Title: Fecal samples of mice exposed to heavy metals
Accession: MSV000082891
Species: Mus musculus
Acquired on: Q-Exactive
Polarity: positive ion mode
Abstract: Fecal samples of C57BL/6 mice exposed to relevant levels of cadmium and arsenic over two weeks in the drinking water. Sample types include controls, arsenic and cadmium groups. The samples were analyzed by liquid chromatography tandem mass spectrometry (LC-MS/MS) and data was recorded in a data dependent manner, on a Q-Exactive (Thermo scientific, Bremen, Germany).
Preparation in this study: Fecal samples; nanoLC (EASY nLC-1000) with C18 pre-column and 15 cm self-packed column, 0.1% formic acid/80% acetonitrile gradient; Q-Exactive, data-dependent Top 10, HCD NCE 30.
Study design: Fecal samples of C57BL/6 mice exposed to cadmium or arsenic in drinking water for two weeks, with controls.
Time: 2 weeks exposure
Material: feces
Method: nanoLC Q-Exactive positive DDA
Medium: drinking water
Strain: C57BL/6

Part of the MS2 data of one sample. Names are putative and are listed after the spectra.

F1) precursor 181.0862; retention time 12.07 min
67.0552:5[C5H7+] 79.0551:11[C6H7+] 81.0707:7[C6H9+] 91.0551:6[C7H7+ (C3H6O3 lost)] 93.0342:4 93.0706:20[C7H9+ (C3H4O3 lost)] 95.0499:4[C6H7O+ (C4H6O2 lost)] 95.0864:5[C7H11+ (C3H2O3 lost)] 107.0497:7[C7H7O+ (C3H6O2 lost)] 107.0862:23[C8H11+ (C2H2O3 lost)] 109.1018:4[C8H13+ (C2O3 lost)] 111.0447:17[C6H7O2+ (C4H6O lost)] 111.0808:5[C7H11O+ (C3H2O2 lost)] 117.0704:20[C9H9+ (CH2O2 + H2O lost)] 119.0862:7[C9H11+ (CH2O3 lost)] 121.0654:11[C8H9O+ (C2H4O2 lost)] 121.1018:35 123.0810:45[C8H11O+ (C2H2O2 lost)] 125.0239:27[C6H5O3+ (C4H8 lost)] 125.0603:16[C7H9O2+ (C3H4O lost)] 135.0457:5[C8H7O2+ (C2H6O lost)] 135.0809:100[C9H11O+ (CH2O2 lost)] 135.1175:11 136.0756:4 137.0967:4[C9H13O+ (CO2 lost)] 139.0396:6[C7H7O3+ (C3H6 lost)] 139.0758:10[C8H11O2+ (C2H2O lost)] 145.1019:6 152.1073:4 153.0552:4 153.0916:8[C9H13O2+ (CO lost)] 154.0504:20 163.0394:12 163.0760:15[C10H11O2+ (H2O lost)] 163.1123:14 181.0864:23[C10H13O3+ precursor]
F2) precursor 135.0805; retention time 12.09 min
53.0397:3 55.0189:2 59.0502:8[C3H7O+ (C6H4 lost)] 67.0551:2 73.0293:5 73.0657:39 77.0395:6[C6H5+ (C3H6O lost)] 79.0551:26[C6H7+ (C3H4O lost)] 89.0605:7 91.0550:10[C7H7+ (C2H4O lost)] 93.0707:14[C7H9+ (C2H2O lost)] 95.0499:29[C6H7O+ (C3H4 lost)] 105.0455:10 105.0707:5[C8H9+ (CH2O lost)] 107.0498:100[C7H7O+ (C2H4 lost)] 107.0862:34[C8H11+ (CO lost)] 108.0528:2 117.0705:5[C9H9+ (H2O lost)] 135.0810:35[C9H11O+ precursor]
F3) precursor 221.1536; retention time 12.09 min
57.0709:18[C4H9+] 69.0709:8[C5H9+] 81.0708:17[C6H9+] 83.0864:7[C6H11+] 93.0707:9[C7H9+] 95.0863:9[C7H11+] 105.0706:11[C8H9+] 107.0863:11[C8H11+] 109.0655:27[C7H9O+] 109.1018:14[C8H13+] 111.0448:7[C6H7O2+] 111.0811:24[C7H11O+] 119.0861:12[C9H11+] 121.0654:12[C8H9O+] 123.0810:10[C8H11O+ (C6H10O lost)] 127.0759:15[C7H11O2+ (C7H10 lost)] 133.1017:11[C10H13+ (C4H8O2 lost)] 137.0602:100[C8H9O2+ (C6H12 lost)] 137.0964:21[C9H13O+ (C5H8O lost)] 147.1001:8 147.1175:8[C11H15+ (C3H6O2 lost)] 153.0915:12[C9H13O2+ (C5H8 lost)] 155.0708:22 161.0967:15[C11H13O+ (C3H8O lost)] 161.1331:12[C12H17+ (C2H4O2 lost)] 165.0916:21[C10H13O2+ (C4H8 lost)] 173.0814:21 174.0919:8 175.0765:7 175.0958:53 175.1120:7[C12H15O+ (C2H6O lost)] 175.1487:17[C13H19+ (CH2O2 lost)] 193.1595:28[C13H21O+ (CO lost)] 203.0710:7 203.1442:9[C14H19O+ (H2O lost)] 221.1540:24[C14H21O2+ precursor]
F4) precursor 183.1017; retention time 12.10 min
57.0709:12[C4H9+] 67.0552:14[C5H7+] 69.0709:8[C5H9+] 71.0501:10[C4H7O+] 81.0707:26[C6H9+] 83.0501:8[C5H7O+] 93.0706:15[C7H9+ (C3H6O3 lost)] 95.0499:19[C6H7O+ (C4H8O2 lost)] 95.0863:55[C7H11+ (C3H4O3 lost)] 97.0656:9[C6H9O+ (C4H6O2 lost)] 99.0448:15[C5H7O2+ (C5H8O lost)] 105.0342:26[C7H5O+ (C3H10O2 lost)] 105.0706:8[C8H9+ (C2H6O3 lost)] 107.0862:12[C8H11+ (C2H4O3 lost)] 109.0656:13[C7H9O+ (C3H6O2 lost)] 109.1018:32[C8H13+ (C2H2O3 lost)] 111.0448:11[C6H7O2+ (C4H8O lost)] 113.0603:14[C6H9O2+ (C4H6O lost)] 113.9642:27 119.0862:28[C9H11+ (CH2O2 + H2O lost)] 121.0654:8[C8H9O+ (C2H6O2 lost)] 121.1018:18[C9H13+ (CH2O3 lost)] 123.0446:45[C7H7O2+ (C3H8O lost)] 123.0810:100[C8H11O+ (C2H4O2 lost)] 123.1173:30 125.0604:17[C7H9O2+ (C3H6O lost)] 127.0394:9[C6H7O3+ (C4H8 lost)] 137.0602:38[C8H9O2+ (C2H6O lost)] 137.0966:55[C9H13O+ (CH2O2 lost)] 141.9591:8 147.0808:17[C10H11O+ (2 H2O lost)] 147.1174:14 165.0553:11 165.0916:45[C10H13O2+ (H2O lost)] 165.1280:11 183.1023:34[C10H15O3+ precursor]
F5) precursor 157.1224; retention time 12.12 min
55.0553:11[C4H7+] 57.0709:3 67.0552:2 69.0708:100[C5H9+ (C4H8O2 lost)] 70.0742:2 79.0551:2 81.0707:6[C6H9+ (C3H8O2 lost)] 83.0500:3 83.0864:12[C6H11+ (C3H6O2 lost)] 93.0707:8[C7H9+ (C2H8O2 lost)] 95.0862:7[C7H11+ (C2H6O2 lost)] 97.0655:11[C6H9O+ (C3H8O lost)] 97.1019:8[C7H13+ (C2H4O2 lost)] 99.0448:3 111.0812:7[C7H11O+ (C2H6O lost)] 111.1174:37[C8H15+ (CH2O2 lost)] 121.1017:9[C9H13+ (2 H2O lost)] 130.0656:2 139.0761:4 139.1122:18[C9H15O+ (H2O lost)] 157.1228:4[C9H17O2+ precursor]
F6) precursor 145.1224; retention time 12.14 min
55.0553:2 57.0345:100[C3H5O+ (C5H12O lost)] 57.0709:3 67.0552:9[C5H7+ (C3H10O2 lost)] 69.0345:2 69.0709:2 71.0501:4 81.0707:8[C6H9+ (C2H8O2 lost)] 85.0292:6 85.0657:3 89.0394:6 89.0605:4 99.0448:3 99.0811:4 109.0655:2 109.1018:35[C8H13+ (2 H2O lost)] 117.0341:11 117.0704:2 118.0658:6 121.9667:9 127.0759:3 127.1123:43[C8H15O+ (H2O lost)]
F7) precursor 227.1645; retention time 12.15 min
69.0708:11[C5H9+] 71.0500:12[C4H7O+] 81.0707:16[C6H9+] 93.0706:18[C7H9+] 95.0499:75[C6H7O+] 95.0863:14[C7H11+] 97.0655:23[C6H9O+] 99.0447:100[C5H7O2+] 105.0705:12[C8H9+] 107.0862:31[C8H11+] 109.0653:17[C7H9O+] 109.1018:46[C8H13+] 115.0760:72[C6H11O2+] 119.0861:16[C9H11+] 121.1017:92[C9H13+] 123.0810:37[C8H11O+] 127.1123:16[C8H15O+] 133.1017:31[C10H13+ (C3H10O3 lost)] 135.0809:16 135.1173:18[C10H15+ (C3H8O3 lost)] 139.1120:12[C9H15O+ (C4H8O2 lost)] 145.1017:19[C11H13+ (C2H10O3 lost)] 149.0966:23[C10H13O+ (C3H10O2 lost)] 149.1329:16[C11H17+ (C2H6O3 lost)] 151.1122:17[C10H15O+ (C3H8O2 lost)] 153.0915:51[C9H13O2+ (C4H10O lost)] 163.0759:11 163.1123:73[C11H15O+ (C2H8O2 lost)] 167.0709:19 167.1073:32[C10H15O2+ (C3H8O lost)] 173.1331:24[C13H17+ (3 H2O lost)] 181.1228:65[C11H17O2+ (C2H6O lost)] 191.1074:52 191.1437:24[C13H19O+ (2 H2O lost)] 209.1178:39 209.1541:33[C13H21O2+ (H2O lost)]
F8) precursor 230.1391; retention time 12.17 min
69.0709:12[C5H9+] 70.0661:66[C4H8N+] 81.0708:11[C6H9+] 93.0707:12[C7H9+] 95.0499:5[C6H7O+] 95.0863:5[C7H11+] 97.0656:6[C6H9O+] 99.0812:50[C6H11O+] 101.0604:13[C5H9O2+] 107.0863:9[C8H11+] 109.1019:20[C8H13+] 111.0811:20[C7H11O+] 113.0605:7[C6H9O2+] 114.0555:5[C5H8NO2+] 116.0712:100[C5H10NO2+] 119.0863:5[C9H11+] 125.0966:8[C8H13O+] 136.0760:11[C8H10NO+ (C3H10O3 lost)] 137.0603:7[C8H9O2+ (C3H11NO2 lost)] 139.0759:13[C8H11O2+ (C3H9NO2 lost)] 147.1173:11 148.1207:16 151.1123:13[C10H15O+ (CH5NO3 lost)] 152.1158:14 153.0916:12[C9H13O2+ (C2H7NO2 lost)] 156.0815:8 177.0919:5[C11H13O2+ (2 H2O + NH3 lost)] 182.0818:11[C9H12NO3+ (C2H8O lost)] 184.0771:16 184.0980:6[C9H14NO3+ (C2H6O lost)] 184.1339:25[C10H18NO2+ (CH2O2 lost)] 194.1279:7 195.1024:11[C11H15O3+ (H2O + NH3 lost)] 202.0873:5 212.1285:17[C11H18NO3+ (H2O lost)] 230.1400:30[C11H20NO4+ precursor]

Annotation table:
F1 (181.0862): Composition C10H13O3+; not identified further.
F2 (135.0805): Composition C9H11O+; not identified further. (p = 1.00) May be an in-source fragment of F1.
F3 (221.1536): Composition C14H21O2+; not identified further.
F4 (183.1017): Composition C10H15O3+; not identified further. (p = 1.00)
F5 (157.1224): C9H17O2+; most likely C9H16O2 as [M+H]+. No structure assigned. Class: Lactones. (p = 1.00).
Ranked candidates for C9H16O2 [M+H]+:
- Delta-nonalactone, CCCCC1CCCC(=O)O1, p=5%
- 5-butan-2-yl-3-methyloxolan-2-one, CCC(C)C1CC(C)C(=O)O1, p=4%
- 3-methyl-6-propyloxan-2-one, CCCC1CCC(C)C(=O)O1, p=4%
- 7-ethyl-3-methyloxepan-2-one, CCC1CCCC(C)C(=O)O1, p=4%
- other, p=83%
F6 (145.1224): C8H17O2+; most likely C8H16O2 as [M+H]+. No structure assigned. (p = 0.98).
Ranked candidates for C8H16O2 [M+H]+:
- 6-hydroxy-6-methylheptan-3-one, CCC(=O)CCC(C)(C)O, p=11%
- other, p=89%
F7 (227.1645): C13H23O3+; most likely C13H22O3 as [M+H]+. No structure assigned.
F8 (230.1391): C11H20NO4+; most likely C11H19NO4 as [M+H]+. No structure assigned. Class: Carboxylic acids and derivatives.
